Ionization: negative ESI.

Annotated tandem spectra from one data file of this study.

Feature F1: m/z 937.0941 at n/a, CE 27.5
169.0130|10 / 189.0183|7 / 191.0338|10 / 217.0135|23 / 229.0138|7 / 245.0087|31
246.0140|7 / 247.0243|100 [C12H7O6-] / 270.9884|11 / 273.0041|70 / 274.0080|10 / 275.0201|13 [C13H7O7-]
291.0146|19 [C13H7O8-] / 298.9834|20 / 300.9987|39 / 435.0556|14 [C19H15O12-] / 735.0454|22 [C33H19O20-] / 785.0880|17
ID: Ion C41H29O26-, likely [M-H]- of C41H30O26; structure open.
Chance of each structure for C41H30O26 [M-H]-: Tellimagrandin II, O=C(OC1OC2COC(=O)c3cc(O)c(O)c(O)c3-c3c(cc(O)c(O)c3O)C(=O)OC2C(OC(=O)c2cc(O)c(O)c(O)c2)C1OC(=O)c1cc(O)c(O)c(O)c1)c1cc(O)c(O)c(O)c1 (27%); O=C1CC2C(=O)OC3C(OC(=O)c4cc(O)c(O)c(O)c4)OC(COC(=O)c4cc(O)c(O)c(O)c4)C(OC(=O)c4cc(O)c(O)c(O)c4C2C(=O)C1=O)C3OC(=O)c1cc(O)c(O)c(O)c1 (5%); O=C(O)C=C1C(=O)OC2C3COC(=O)c4cc(O)c(O)c(O)c4-c4c(cc(O)c(O)c4O)C(=O)OC2C(OC(=O)C2=CC(O)=C(O)C4OC(=O)CC1C24)C(OC(=O)c1cc(O)c(O)c(O)c1)O3 (5%); Punicafolin, O=C(OC1OC2COC(=O)c3cc(O)c(O)c(O)c3-c3c(cc(O)c(O)c3O)C(=O)OC(C2OC(=O)c2cc(O)c(O)c(O)c2)C1OC(=O)c1cc(O)c(O)c(O)c1)c1cc(O)c(O)c(O)c1 (4%); something else (59%)

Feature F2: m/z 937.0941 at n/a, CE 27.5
169.0130|10 / 189.0183|7 / 191.0338|10 / 217.0135|23 / 229.0138|7 / 245.0087|31
246.0140|7 / 247.0243|100 [C12H7O6-] / 270.9884|11 / 273.0041|70 / 274.0080|10 / 275.0201|13 [C13H7O7-]
291.0146|19 [C13H7O8-] / 298.9834|20 / 300.9987|39 / 435.0556|14 [C19H15O12-] / 735.0454|22 [C33H19O20-] / 785.0880|17
ID: Ion C41H29O26-, likely [M-H]- of C41H30O26; structure open.
Chance of each structure for C41H30O26 [M-H]-: Tellimagrandin II, O=C(OC1OC2COC(=O)c3cc(O)c(O)c(O)c3-c3c(cc(O)c(O)c3O)C(=O)OC2C(OC(=O)c2cc(O)c(O)c(O)c2)C1OC(=O)c1cc(O)c(O)c(O)c1)c1cc(O)c(O)c(O)c1 (27%); O=C1CC2C(=O)OC3C(OC(=O)c4cc(O)c(O)c(O)c4)OC(COC(=O)c4cc(O)c(O)c(O)c4)C(OC(=O)c4cc(O)c(O)c(O)c4C2C(=O)C1=O)C3OC(=O)c1cc(O)c(O)c(O)c1 (5%); O=C(O)C=C1C(=O)OC2C3COC(=O)c4cc(O)c(O)c(O)c4-c4c(cc(O)c(O)c4O)C(=O)OC2C(OC(=O)C2=CC(O)=C(O)C4OC(=O)CC1C24)C(OC(=O)c1cc(O)c(O)c(O)c1)O3 (5%); Punicafolin, O=C(OC1OC2COC(=O)c3cc(O)c(O)c(O)c3-c3c(cc(O)c(O)c3O)C(=O)OC(C2OC(=O)c2cc(O)c(O)c(O)c2)C1OC(=O)c1cc(O)c(O)c(O)c1)c1cc(O)c(O)c(O)c1 (4%); something else (59%)

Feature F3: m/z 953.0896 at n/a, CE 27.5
123.0077|20 / 125.0234|58 / 145.0285|22 / 169.0133|54 [C7H5O5-] / 173.0236|21 / 189.0186|23
201.0185|25 / 217.0137|35 / 229.0137|25 / 245.0087|57 / 247.0243|30 [C12H7O6-] / 270.9886|20
273.0040|83 / 275.0196|18 [C13H7O7-] / 298.9832|26 / 299.9909|20 / 300.9987|100 / 767.0739|24 [C34H23O21-]
ID: Ion C41H29O27-, likely [M-H]- of C41H30O27; structure open.
